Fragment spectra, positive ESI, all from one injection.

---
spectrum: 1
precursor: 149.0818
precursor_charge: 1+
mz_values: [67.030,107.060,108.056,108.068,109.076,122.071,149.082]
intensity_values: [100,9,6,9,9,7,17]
ion: ["C3H3N2+ (C4H6N2 lost)","C6H7N2+ (CH2N2 lost)","C5H6N3+ (C2H3N lost)",null,"C6H9N2+ (CN2 lost)","C6H8N3+ (HCN lost)","C7H9N4+ (precursor)"]
Annotation: Ion formula C7H9N4+; adduct and structure open. Retention 7.6 min.

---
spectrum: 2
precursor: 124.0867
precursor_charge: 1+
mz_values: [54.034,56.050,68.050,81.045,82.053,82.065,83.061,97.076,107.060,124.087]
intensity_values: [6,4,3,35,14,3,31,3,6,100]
ion: ["C3H4N+ (C3H6N2 lost)","C3H6N+ (C3H4N2 lost)","C4H6N+ (C2H4N2 lost)","C4H5N2+ (C2H5N lost)",null,"C5H8N+ (CH2N2 lost)","C4H7N2+ (C2H3N lost)","C5H9N2+ (HCN lost)","C6H7N2+ (NH3 lost)","C6H10N3+ (precursor)"]
Annotation: Ion formula C6H10N3+; adduct and structure open. Retention 7.7 min.

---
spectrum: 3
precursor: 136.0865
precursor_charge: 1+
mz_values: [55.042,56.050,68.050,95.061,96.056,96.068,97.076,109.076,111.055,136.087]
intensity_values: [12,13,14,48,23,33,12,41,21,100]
ion: [null,"C3H6N+ (C4H4N2 lost)","C4H6N+ (C3H4N2 lost)","C5H7N2+ (C2H3N lost)","C4H6N3+ (C3H4 lost)",null,"C5H9N2+ (C2HN lost)","C6H9N2+ (HCN lost)",null,"C7H10N3+ (precursor)"]
Annotation: Ion formula C7H10N3+; adduct and structure open. Retention 7.7 min.

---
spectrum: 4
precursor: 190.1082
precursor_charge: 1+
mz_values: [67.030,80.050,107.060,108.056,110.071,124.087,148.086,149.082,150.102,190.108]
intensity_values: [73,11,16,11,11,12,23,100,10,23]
ion: ["C3H3N2+ (C6H9N3 lost)","C5H6N+ (C4H6N4 lost)","C6H7N2+ (C3H5N3 lost)","C5H6N3+ (C4H6N2 lost)","C5H8N3+ (C4H4N2 lost)","C6H10N3+ (C3H2N2 lost)","C8H10N3+ (CH2N2 lost)","C7H9N4+ (C2H3N lost)","C8H12N3+ (CN2 lost)","C9H12N5+ (precursor)"]
Annotation: Ion formula C9H12N5+; adduct and structure open. Retention 7.8 min.

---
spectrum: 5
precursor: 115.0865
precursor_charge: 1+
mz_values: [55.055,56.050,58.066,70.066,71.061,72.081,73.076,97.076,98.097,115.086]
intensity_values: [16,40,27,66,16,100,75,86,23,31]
ion: ["C4H7+ (CH4N2O lost)","C3H6N+ (C2H5NO lost)","C3H8N+ (C2H3NO lost)","C4H8N+ (CH3NO lost)","C3H7N2+ (C2H4O lost)","C4H10N+ (HNCO lost)","C3H9N2+ (C2H2O lost)","C5H9N2+ (H2O lost)",null,"C5H11N2O+ (precursor)"]
Annotation: Likely formula C5H10N2O ([M+H]+, ion C5H11N2O+). Retention 7.8 min.

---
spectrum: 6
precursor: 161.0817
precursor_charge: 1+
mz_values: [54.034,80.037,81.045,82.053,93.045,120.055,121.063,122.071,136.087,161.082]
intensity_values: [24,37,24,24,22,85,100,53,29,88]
ion: ["C3H4N+ (C5H5N3 lost)","C4H4N2+•","C4H5N2+ (C4H4N2 lost)",null,"C5H5N2+ (C3H4N2 lost)","C6H6N3+ (C2H3N lost)","C6H7N3+•","C6H8N3+ (C2HN lost)",null,"C8H9N4+ (precursor)"]
Annotation: Ion formula C8H9N4+; adduct and structure open. Retention 7.8 min.

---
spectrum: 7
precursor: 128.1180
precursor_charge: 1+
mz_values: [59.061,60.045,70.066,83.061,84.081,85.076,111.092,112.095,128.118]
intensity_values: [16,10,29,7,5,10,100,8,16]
ion: ["C2H7N2+ (C4H7N lost)",null,"C4H8N+ (C2H6N2 lost)","C4H7N2+ (C2H7N lost)","C5H10N+ (CH4N2 lost)","C4H9N2+ (C2H5N lost)","C6H11N2+ (NH3 lost)",null,"C6H14N3+ (precursor)"]
Annotation: Ion formula C6H14N3+; adduct and structure open. Retention 7.8 min.
Structure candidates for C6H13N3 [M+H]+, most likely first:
  2-(2-methyl-4,5-dihydroimidazol-1-yl)ethanamine, CC1=NCCN1CCN (0.10)
  none of these (0.90)

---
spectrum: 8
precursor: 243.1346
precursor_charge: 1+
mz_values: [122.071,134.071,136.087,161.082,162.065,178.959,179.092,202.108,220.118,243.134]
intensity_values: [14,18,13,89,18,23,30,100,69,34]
ion: ["C6H8N3+ (C6H7N3 lost)","C7H8N3+ (C5H7N3 lost)","C7H10N3+ (C5H5N3 lost)","C8H9N4+ (C4H6N2 lost)","C6H6N6+•",null,null,"C10H12N5+ (C2H3N lost)",null,"C12H15N6+ (precursor)"]
Annotation: Ion formula C12H15N6+; adduct and structure open. This ion alone may not settle the call. Retention 7.8 min.

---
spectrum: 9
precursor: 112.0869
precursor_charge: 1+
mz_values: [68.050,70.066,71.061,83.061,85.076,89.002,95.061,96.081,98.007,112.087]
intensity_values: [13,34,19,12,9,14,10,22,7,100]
ion: ["C4H6N+ (CH4N2 lost)","C4H8N+ (CH2N2 lost)","C3H7N2+ (C2H3N lost)","C4H7N2+ (CH3N lost)","C4H9N2+ (HCN lost)",null,"C5H7N2+ (NH3 lost)",null,null,"C5H10N3+ (precursor)"]
Annotation: Ion formula C5H10N3+; adduct and structure open. Retention 7.9 min.

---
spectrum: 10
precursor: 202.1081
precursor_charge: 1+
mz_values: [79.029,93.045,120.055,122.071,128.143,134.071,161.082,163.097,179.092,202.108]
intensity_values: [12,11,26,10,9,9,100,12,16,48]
ion: ["C4H3N2+ (C6H9N3 lost)","C5H5N2+ (C5H7N3 lost)","C6H6N3+ (C4H6N2 lost)","C6H8N3+ (C4H4N2 lost)",null,"C7H8N3+ (C3H4N2 lost)","C8H9N4+ (C2H3N lost)","C8H11N4+ (C2HN lost)",null,"C10H12N5+ (precursor)"]
Annotation: Ion formula C10H12N5+; adduct and structure open. Retention 8.0 min.

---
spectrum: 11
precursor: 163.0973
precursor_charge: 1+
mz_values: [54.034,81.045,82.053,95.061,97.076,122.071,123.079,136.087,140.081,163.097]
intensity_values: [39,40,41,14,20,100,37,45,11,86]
ion: ["C3H4N+ (C5H7N3 lost)","C4H5N2+ (C4H6N2 lost)",null,"C5H7N2+ (C3H4N2 lost)","C5H9N2+ (C3H2N2 lost)","C6H8N3+ (C2H3N lost)","C6H9N3+•","C7H10N3+ (HCN lost)",null,"C8H11N4+ (precursor)"]
Annotation: Ion formula C8H11N4+; adduct and structure open. Retention 8.0 min.

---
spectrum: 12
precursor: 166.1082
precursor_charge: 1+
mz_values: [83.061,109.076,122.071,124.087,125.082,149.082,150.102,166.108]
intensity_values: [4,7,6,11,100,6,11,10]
ion: ["C4H7N2+ (C3H5N3 lost)","C6H9N2+ (CH3N3 lost)","C6H8N3+ (CH4N2 lost)","C6H10N3+ (CH2N2 lost)","C5H9N4+ (C2H3N lost)","C7H9N4+ (NH3 lost)",null,"C7H12N5+ (precursor)"]
Annotation: Ion formula C7H12N5+; adduct and structure open. Retention 8.0 min.

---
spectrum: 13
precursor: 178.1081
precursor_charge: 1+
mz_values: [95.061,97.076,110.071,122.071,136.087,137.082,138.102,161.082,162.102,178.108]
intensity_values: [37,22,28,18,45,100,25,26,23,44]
ion: ["C5H7N2+ (C3H5N3 lost)","C5H9N2+ (C3H3N3 lost)","C5H8N3+ (C3H4N2 lost)","C6H8N3+ (C2H4N2 lost)","C7H10N3+ (CH2N2 lost)","C6H9N4+ (C2H3N lost)","C7H12N3+ (CN2 lost)","C8H9N4+ (NH3 lost)",null,"C8H12N5+ (precursor)"]
Annotation: Ion formula C8H12N5+; adduct and structure open. Retention 8.0 min.

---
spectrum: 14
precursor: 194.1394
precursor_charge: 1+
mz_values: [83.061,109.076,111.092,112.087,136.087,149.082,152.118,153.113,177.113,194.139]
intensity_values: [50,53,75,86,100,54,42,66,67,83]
ion: ["C4H7N2+ (C5H9N3 lost)","C6H9N2+ (C3H7N3 lost)","C6H11N2+ (C3H5N3 lost)","C5H10N3+ (C4H6N2 lost)","C7H10N3+ (C2H6N2 lost)","C7H9N4+ (C2H7N lost)","C8H14N3+ (CH2N2 lost)","C7H13N4+ (C2H3N lost)",null,"C9H16N5+ (precursor)"]
Annotation: Ion formula C9H16N5+; adduct and structure open. Retention 8.0 min.

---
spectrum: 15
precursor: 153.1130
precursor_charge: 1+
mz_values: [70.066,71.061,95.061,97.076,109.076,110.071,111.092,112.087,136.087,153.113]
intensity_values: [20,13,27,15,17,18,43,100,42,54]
ion: ["C4H8N+ (C3H5N3 lost)","C3H7N2+ (C4H6N2 lost)","C5H7N2+ (C2H6N2 lost)","C5H9N2+ (C2H4N2 lost)","C6H9N2+ (CH4N2 lost)","C5H8N3+ (C2H5N lost)","C6H11N2+ (CH2N2 lost)","C5H10N3+ (C2H3N lost)","C7H10N3+ (NH3 lost)","C7H13N4+ (precursor)"]
Annotation: Ion formula C7H13N4+; adduct and structure open. Retention 8.1 min.

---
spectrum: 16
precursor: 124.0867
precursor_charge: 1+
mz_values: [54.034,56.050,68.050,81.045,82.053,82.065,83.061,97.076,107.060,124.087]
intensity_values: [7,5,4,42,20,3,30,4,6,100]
ion: ["C3H4N+ (C3H6N2 lost)","C3H6N+ (C3H4N2 lost)","C4H6N+ (C2H4N2 lost)","C4H5N2+ (C2H5N lost)",null,"C5H8N+ (CH2N2 lost)","C4H7N2+ (C2H3N lost)","C5H9N2+ (HCN lost)","C6H7N2+ (NH3 lost)","C6H10N3+ (precursor)"]
Annotation: Ion formula C6H10N3+; adduct and structure open. Retention 8.1 min.

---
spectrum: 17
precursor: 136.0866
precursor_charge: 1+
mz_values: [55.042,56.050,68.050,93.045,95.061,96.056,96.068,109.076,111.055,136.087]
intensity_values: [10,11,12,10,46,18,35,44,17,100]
ion: [null,"C3H6N+ (C4H4N2 lost)","C4H6N+ (C3H4N2 lost)","C5H5N2+ (C2H5N lost)","C5H7N2+ (C2H3N lost)","C4H6N3+ (C3H4 lost)",null,"C6H9N2+ (HCN lost)",null,"C7H10N3+ (precursor)"]
Annotation: Ion formula C7H10N3+; adduct and structure open. Retention 8.1 min.

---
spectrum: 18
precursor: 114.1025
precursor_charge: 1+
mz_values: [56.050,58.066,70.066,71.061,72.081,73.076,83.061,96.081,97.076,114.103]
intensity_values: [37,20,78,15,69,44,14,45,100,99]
ion: ["C3H6N+ (C2H6N2 lost)","C3H8N+ (C2H4N2 lost)","C4H8N+ (CH4N2 lost)","C3H7N2+ (C2H5N lost)","C4H10N+ (CH2N2 lost)","C3H9N2+ (C2H3N lost)","C4H7N2+ (CH5N lost)",null,"C5H9N2+ (NH3 lost)","C5H12N3+ (precursor)"]
Annotation: Ion formula C5H12N3+; adduct and structure open. Retention 8.1 min.

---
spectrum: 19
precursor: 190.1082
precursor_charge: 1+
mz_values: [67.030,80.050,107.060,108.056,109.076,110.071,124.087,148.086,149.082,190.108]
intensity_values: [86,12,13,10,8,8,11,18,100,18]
ion: ["C3H3N2+ (C6H9N3 lost)","C5H6N+ (C4H6N4 lost)","C6H7N2+ (C3H5N3 lost)","C5H6N3+ (C4H6N2 lost)","C6H9N2+ (C3H3N3 lost)","C5H8N3+ (C4H4N2 lost)","C6H10N3+ (C3H2N2 lost)","C8H10N3+ (CH2N2 lost)","C7H9N4+ (C2H3N lost)","C9H12N5+ (precursor)"]
Annotation: Ion formula C9H12N5+; adduct and structure open. Retention 8.1 min.

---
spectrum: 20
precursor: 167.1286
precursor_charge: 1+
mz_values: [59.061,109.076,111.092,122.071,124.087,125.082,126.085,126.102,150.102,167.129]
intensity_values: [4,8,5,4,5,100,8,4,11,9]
ion: ["C2H7N2+ (C6H8N2 lost)","C6H9N2+ (C2H6N2 lost)","C6H11N2+ (C2H4N2 lost)","C6H8N3+ (C2H7N lost)","C6H10N3+ (C2H5N lost)","C5H9N4+ (C3H6 lost)",null,"C6H12N3+ (C2H3N lost)","C8H12N3+ (NH3 lost)","C8H15N4+ (precursor)"]
Annotation: Ion formula C8H15N4+; adduct and structure open. Retention 8.1 min.

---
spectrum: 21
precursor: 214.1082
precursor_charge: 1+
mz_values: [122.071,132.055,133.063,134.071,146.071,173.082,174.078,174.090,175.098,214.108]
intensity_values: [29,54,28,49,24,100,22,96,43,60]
ion: ["C6H8N3+ (C5H4N2 lost)","C7H6N3+ (C4H6N2 lost)","C7H7N3+•","C7H8N3+ (C4H4N2 lost)","C8H8N3+ (C3H4N2 lost)","C9H9N4+ (C2H3N lost)","C8H8N5+ (C3H4 lost)","C9H10N4+•","C9H11N4+ (C2HN lost)","C11H12N5+ (precursor)"]
Annotation: Ion formula C11H12N5+; adduct and structure open. Retention 8.1 min.

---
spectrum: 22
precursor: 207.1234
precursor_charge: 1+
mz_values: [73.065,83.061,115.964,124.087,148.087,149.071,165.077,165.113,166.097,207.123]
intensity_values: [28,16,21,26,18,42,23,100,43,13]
ion: ["C4H9O+ (C6H6N4 lost)","C4H7N2+ (C6H8N2O lost)",null,"C6H10N3+ (C4H5NO lost)","C8H10N3+ (C2H5NO lost)","C8H9N2O+ (C2H6N2 lost)","C7H9N4O+ (C3H6 lost)","C8H13N4+ (C2H2O lost)","C8H12N3O+ (C2H3N lost)","C10H15N4O+ (precursor)"]
Annotation: Tentative composition C10H15N4O+. Retention 8.2 min.

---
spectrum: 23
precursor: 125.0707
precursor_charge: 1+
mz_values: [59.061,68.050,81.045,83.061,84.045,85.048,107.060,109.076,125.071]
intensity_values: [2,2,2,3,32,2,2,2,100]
ion: ["C2H7N2+ (C4H2O lost)","C4H6N+ (C2H3NO lost)","C4H5N2+ (C2H4O lost)","C4H7N2+ (C2H2O lost)","C4H6NO+ (C2H3N lost)",null,"C6H7N2+ (H2O lost)",null,"C6H9N2O+ (precursor)"]
Annotation: Ion formula C6H9N2O+; adduct and structure open. Retention 8.2 min.

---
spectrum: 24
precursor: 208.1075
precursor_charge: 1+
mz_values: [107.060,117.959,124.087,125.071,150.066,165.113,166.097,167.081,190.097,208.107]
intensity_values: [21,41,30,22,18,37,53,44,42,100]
ion: ["C6H7N2+ (C4H7NO2 lost)",null,"C6H10N3+ (C4H4O2 lost)","C6H9N2O+ (C4H5NO lost)","C7H8N3O+ (C3H6O lost)",null,"C8H12N3O+ (C2H2O lost)","C8H11N2O2+ (C2H3N lost)","C10H12N3O+ (H2O lost)","C10H14N3O2+ (precursor)"]
Annotation: Tentative composition C10H14N3O2+. Retention 8.3 min.

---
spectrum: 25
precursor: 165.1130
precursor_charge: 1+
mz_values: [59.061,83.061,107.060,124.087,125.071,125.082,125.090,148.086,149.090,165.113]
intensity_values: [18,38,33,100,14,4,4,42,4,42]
ion: ["C2H7N2+ (C6H6N2 lost)","C4H7N2+ (C4H6N2 lost)","C6H7N2+ (C2H6N2 lost)","C6H10N3+ (C2H3N lost)",null,"C5H9N4+ (C3H4 lost)",null,"C8H10N3+ (NH3 lost)",null,"C8H13N4+ (precursor)"]
Annotation: Ion formula C8H13N4+; adduct and structure open. Retention 8.3 min.

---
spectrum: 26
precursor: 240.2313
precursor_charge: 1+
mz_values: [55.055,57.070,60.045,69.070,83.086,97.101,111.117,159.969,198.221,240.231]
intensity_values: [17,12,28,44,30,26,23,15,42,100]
ion: ["C4H7+ (C11H23NO lost)","C4H9+ (C11H21NO lost)","C2H6NO+ (C13H24 lost)","C5H9+ (C10H21NO lost)","C6H11+ (C9H19NO lost)","C7H13+ (C8H17NO lost)","C8H15+ (C7H15NO lost)",null,"C13H28N+ (C2H2O lost)","C15H30NO+ (precursor)"]
Annotation: Ion formula C15H30NO+; adduct and structure open. Retention 8.3 min.

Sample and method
Organism or sample type: Homo sapiens
Instrument: Q Exactive
Material: blood plasma
Data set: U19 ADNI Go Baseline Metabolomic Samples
